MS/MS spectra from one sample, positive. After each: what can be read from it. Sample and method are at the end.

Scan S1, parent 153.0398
51.022 241
53.013 999 C2HN2+
53.037 110
55.029 766 C2H3N2+
56.048 103
63.021 326
66.045 160
67.056 225
69.006 274
69.992 104 C2NO2+
75.022 157
90.045 239
102.045 154
137.896 138
-> Ion C5H5N4O2+, likely [M+H]+ of C5H4N4O2; structure open. Retention time: 57 s.

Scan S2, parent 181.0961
53.040 100 C4H5+
67.050 64
68.047 225
70.065 999 C4H8N+
78.031 155
92.051 47 C6H6N+
107.068 41
-> Ion formula C9H13N2O2+; adduct and structure open. Retention time: 38 s.

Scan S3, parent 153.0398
53.002 999 C3HO+
53.986 79
54.023 34
55.017 420 C3H3O+
55.042 75
65.985 167
67.999 52
68.995 82
69.979 197
71.009 48
-> Ion formula C5H5N4O2+; adduct and structure open. Retention time: 51 s.
Candidates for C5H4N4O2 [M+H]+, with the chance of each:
methyl 3-diazopyrazole-4-carboxylate, COC(=O)C1=CN=NC1=[N+]=[N-], p=0.12
not listed, p=0.88

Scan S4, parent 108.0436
50.015 999
51.024 96 C4H3+
52.017 53
53.004 71
53.998 113 C2NO+
54.034 44 C3H4N+
61.007 130
62.014 516
63.023 183 C5H3+
64.019 140
74.996 91
75.008 72
80.046 67
94.026 136
-> Ion formula probably C6H6NO+. Retention time: 23 s.

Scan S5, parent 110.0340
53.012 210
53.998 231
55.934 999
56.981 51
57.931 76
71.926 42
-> Unassigned. Retention time: 50 s.

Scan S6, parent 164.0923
51.024 90 C4H3+
52.018 177 C3H2N+
53.013 123 C2HN2+
53.025 89
54.033 182 C3H4N+
65.014 382 C3HN2+
66.022 999
67.030 147 C3H3N2+
68.034 197
79.031 177
93.032 253
94.032 116
94.043 77
120.042 95
-> Ion formula C7H10N5+; adduct and structure open. Retention time: 35 s.

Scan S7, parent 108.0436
50.015 999
51.022 221 C4H3+
52.018 607 C3H2N+
53.000 185
53.039 300 C4H5+
53.996 119 C2NO+
54.997 152
55.933 641
62.013 345
63.932 343
65.024 209
66.033 182 C4H4N+
75.010 148
80.049 609 C5H6N+
-> Ion C6H6NO+, likely [M+H]+ of C6H5NO; structure open. Retention time: 25 s.

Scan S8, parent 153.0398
52.020 78
53.013 999 C2HN2+
55.030 354 C2H3N2+
56.014 57 C2H2NO+
65.012 170 C3HN2+
69.005 161
70.065 85
81.042 102
-> Ion C5H5N4O2+, likely [M+H]+ of C5H4N4O2; structure open. Retention time: 35 s.

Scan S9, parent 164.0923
52.017 103 C3H2N+
53.018 142
54.021 187
55.030 40
55.056 83
56.039 59
65.012 383 C3HN2+
66.020 999
67.028 225 C3H3N2+
70.011 41
77.014 37
79.029 56 C4H3N2+
93.033 107
121.046 53
-> Ion formula C7H10N5+; adduct and structure open. Retention time: 37 s.

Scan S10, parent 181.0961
53.039 99 C4H5+
54.032 62
56.012 57 C2H2NO+
56.939 33
70.066 999 C4H8N+
80.052 105
-> Ion formula C9H13N2O2+; adduct and structure open. Retention time: 37 s.

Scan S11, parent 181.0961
51.021 112
53.038 564 C4H5+
55.936 34
68.051 130
70.064 999 C4H8N+
76.027 313
98.078 60
-> Ion formula C9H13N2O2+; adduct and structure open. Retention time: 38 s.

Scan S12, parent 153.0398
50.014 293
51.022 185
53.013 999 C2HN2+
53.998 994 C2NO+
54.016 166
54.034 183 C3H4N+
55.026 353
55.043 597
56.032 150
56.965 424
65.013 405 C3HN2+
69.006 364 C2HN2O+
69.989 355
70.012 273
-> Ion C5H5N4O2+, likely [M+H]+ of C5H4N4O2; structure open. Retention time: 44 s.

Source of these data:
Sample origin: Antarctic bacteria
Mass spectrometer: Agilent QTOF
Study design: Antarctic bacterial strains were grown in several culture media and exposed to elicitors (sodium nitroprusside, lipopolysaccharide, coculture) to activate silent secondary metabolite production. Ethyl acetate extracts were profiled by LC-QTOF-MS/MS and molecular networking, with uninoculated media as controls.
Medium: M2
Study: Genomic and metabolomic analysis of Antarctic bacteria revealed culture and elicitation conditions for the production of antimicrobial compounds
Tags: Metabolome, Antarctic, Bacteria
